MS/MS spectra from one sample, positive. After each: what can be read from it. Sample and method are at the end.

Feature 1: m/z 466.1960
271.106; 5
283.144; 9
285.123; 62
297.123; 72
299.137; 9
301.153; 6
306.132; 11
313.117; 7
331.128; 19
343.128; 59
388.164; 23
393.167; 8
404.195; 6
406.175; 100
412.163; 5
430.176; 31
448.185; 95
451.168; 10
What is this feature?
Likely formula C25H27N3O6 ([M+H]+, ion C25H28N3O6+). Likely class: Tetrapyrroles and derivatives. Eluted at 8.5 min.
Candidates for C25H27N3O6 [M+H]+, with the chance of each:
  Uroerythrin, C=CC1=C(C)C(=O)N=C1C=c1[nH]c(=Cc2[nH]c(O)c(C)c2CCC(=O)O)c(CCC(=O)O)c1C: 25%
  C=CC1=C(C)C(=Cc2[nH]c(C=C3NC(=O)C(C)=C3CCC(=O)O)c(CCC(=O)O)c2C)NC1=O: 23%
  something else: 52%
Peak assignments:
  271.106: C15H15N2O3+
  283.144: C17H19N2O2+
  285.123: C16H17N2O3+
  297.123: C17H17N2O3+
  299.137: C17H19N2O3+
  306.132: C16H20NO5+
  313.117: C17H17N2O4+
  331.128: C17H19N2O5+
  343.128: C18H19N2O5+
  388.164: C23H22N3O3+ (C2H6O3 lost)
  404.195: C24H26N3O3+ (CH2O3 lost)
  406.175: C23H24N3O4+ (C2H4O2 lost)
  412.163: C25H22N3O3+ (3 H2O lost)
  430.176: C25H24N3O4+ (2 H2O lost)
  448.185: C25H26N3O5+ (H2O lost)

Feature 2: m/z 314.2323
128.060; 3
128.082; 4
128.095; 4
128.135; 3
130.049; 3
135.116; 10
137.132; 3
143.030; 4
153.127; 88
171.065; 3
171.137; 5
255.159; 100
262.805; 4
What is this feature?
Composition C17H32NO4+; not identified further. Likely class: Fatty Acyls. Eluted at 7.7 min.
Peak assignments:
  135.116: C10H15+
  153.127: C10H17O+
  171.137: C10H19O2+
  255.159: C14H23O4+ (C3H9N lost)

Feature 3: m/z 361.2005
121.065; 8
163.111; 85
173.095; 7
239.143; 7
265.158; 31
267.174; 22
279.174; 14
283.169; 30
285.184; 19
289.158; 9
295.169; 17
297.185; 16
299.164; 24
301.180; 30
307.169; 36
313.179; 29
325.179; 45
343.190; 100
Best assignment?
C21H28O5, seen as [M+H]+. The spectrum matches Cortisone, CC12CCC(=O)C=C1CCC1C2C(=O)CC2(C)C1CCC2(O)C(=O)CO (MSI level 2). Eluted at 7.6 min.
Peak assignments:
  121.065: C8H9O+
  163.111: C11H15O+
  173.095: C12H13O+
  239.143: C17H19O+
  265.158: C19H21O+ (C2H8O4 lost)
  267.174: C19H23O+ (C2H6O4 lost)
  279.174: C20H23O+ (CH6O4 lost)
  283.169: C19H23O2+ (C2H6O3 lost)
  285.184: C19H25O2+ (C2H4O3 lost)
  289.158: C21H21O+ (H8O4 lost)
  295.169: C20H23O2+ (CH6O3 lost)
  297.185: C20H25O2+ (CH2O2 + H2O lost)
  299.164: C19H23O3+ (C2H6O2 lost)
  301.180: C19H25O3+ (C2H4O2 lost)
  307.169: C21H23O2+ (3 H2O lost)
  313.179: C20H25O3+ (CH4O2 lost)
  325.179: C21H25O3+ (2 H2O lost)
  343.190: C21H27O4+ (H2O lost)

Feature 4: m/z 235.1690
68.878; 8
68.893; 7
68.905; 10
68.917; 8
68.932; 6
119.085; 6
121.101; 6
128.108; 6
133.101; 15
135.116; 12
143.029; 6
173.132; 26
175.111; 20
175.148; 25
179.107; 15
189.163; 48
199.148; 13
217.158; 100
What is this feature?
Composition C15H23O2+; not identified further. Eluted at 8.2 min.
Peak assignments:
  119.085: C9H11+
  121.101: C9H13+
  133.101: C10H13+
  135.116: C10H15+
  173.132: C13H17+ (C2H6O2 lost)
  175.111: C12H15O+ (C3H8O lost)
  175.148: C13H19+ (C2H4O2 lost)
  179.107: C11H15O2+ (C4H8 lost)
  189.163: C14H21+ (CH2O2 lost)
  199.148: C15H19+ (2 H2O lost)
  217.158: C15H21O+ (H2O lost)

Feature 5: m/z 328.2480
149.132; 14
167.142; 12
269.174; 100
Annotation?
Composition C18H34NO4+; not identified further. Likely class: Fatty Acyls. Eluted at 8.6 min.
Peak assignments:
  149.132: C11H17+
  167.142: C11H19O+
  269.174: C15H25O4+ (C3H9N lost)

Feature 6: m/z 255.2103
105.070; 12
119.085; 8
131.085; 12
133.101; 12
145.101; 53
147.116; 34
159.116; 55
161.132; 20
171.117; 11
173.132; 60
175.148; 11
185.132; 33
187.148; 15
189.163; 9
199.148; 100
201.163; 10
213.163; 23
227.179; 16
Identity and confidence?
Composition C19H27+; not identified further. Eluted at 8.8 min.
Peak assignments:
  105.070: C8H9+
  119.085: C9H11+
  131.085: C10H11+
  133.101: C10H13+
  145.101: C11H13+
  147.116: C11H15+
  159.116: C12H15+ (C7H12 lost)
  161.132: C12H17+ (C7H10 lost)
  171.117: C13H15+ (C6H12 lost)
  173.132: C13H17+ (C6H10 lost)
  175.148: C13H19+ (C6H8 lost)
  185.132: C14H17+ (C5H10 lost)
  187.148: C14H19+ (C5H8 lost)
  189.163: C14H21+ (C5H6 lost)
  199.148: C15H19+ (C4H8 lost)
  201.163: C15H21+ (C4H6 lost)
  213.163: C16H21+ (C3H6 lost)
  227.179: C17H23+ (C2H4 lost)

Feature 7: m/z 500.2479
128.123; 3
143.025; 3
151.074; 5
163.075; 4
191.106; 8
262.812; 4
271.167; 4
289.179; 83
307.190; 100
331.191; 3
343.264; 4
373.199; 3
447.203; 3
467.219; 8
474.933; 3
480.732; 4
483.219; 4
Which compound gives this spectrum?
Likely formula C24H34O10 ([M+NH4]+, ion C24H38NO10+). Eluted at 8.2 min.
Peak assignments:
  151.074: C9H11O2+
  163.075: C10H11O2+
  191.106: C12H15O2+
  289.179: C18H25O3+
  307.190: C18H27O4+

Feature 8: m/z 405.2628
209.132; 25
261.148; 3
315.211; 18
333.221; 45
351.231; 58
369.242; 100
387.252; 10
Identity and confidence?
Likely formula C24H36O5 ([M+H]+, ion C24H37O5+). Likely class: Steroids and steroid derivatives. Eluted at 8.6 min.
Candidates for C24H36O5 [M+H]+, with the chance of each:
  12alpha-hydroxy-3,7-diketocholanic acid, CC(CCC(=O)O)C1CCC2C3C(=O)CC4CC(=O)CCC4(C)C3CC(O)C12C: 12%
  3alpha,12alpha-Dihydroxy-6-oxo-5beta-chol-7-en-24-oic Acid, CC(CCC(=O)O)C1CCC2C3=CC(=O)C4CC(O)CCC4(C)C3CC(O)C21C: 6%
  something else: 82%
Peak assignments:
  209.132: C16H17+
  315.211: C24H27+ (H10O5 lost)
  333.221: C24H29O+ (H8O4 lost)
  351.231: C24H31O2+ (3 H2O lost)
  369.242: C24H33O3+ (2 H2O lost)
  387.252: C24H35O4+ (H2O lost)

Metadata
Organism or sample type: Homo sapiens
Instrument: LTQ Orbitrap
Material: urine
Method: positive ionization, DDA, LTQ Orbitrap
Time: 120 min
Treatment: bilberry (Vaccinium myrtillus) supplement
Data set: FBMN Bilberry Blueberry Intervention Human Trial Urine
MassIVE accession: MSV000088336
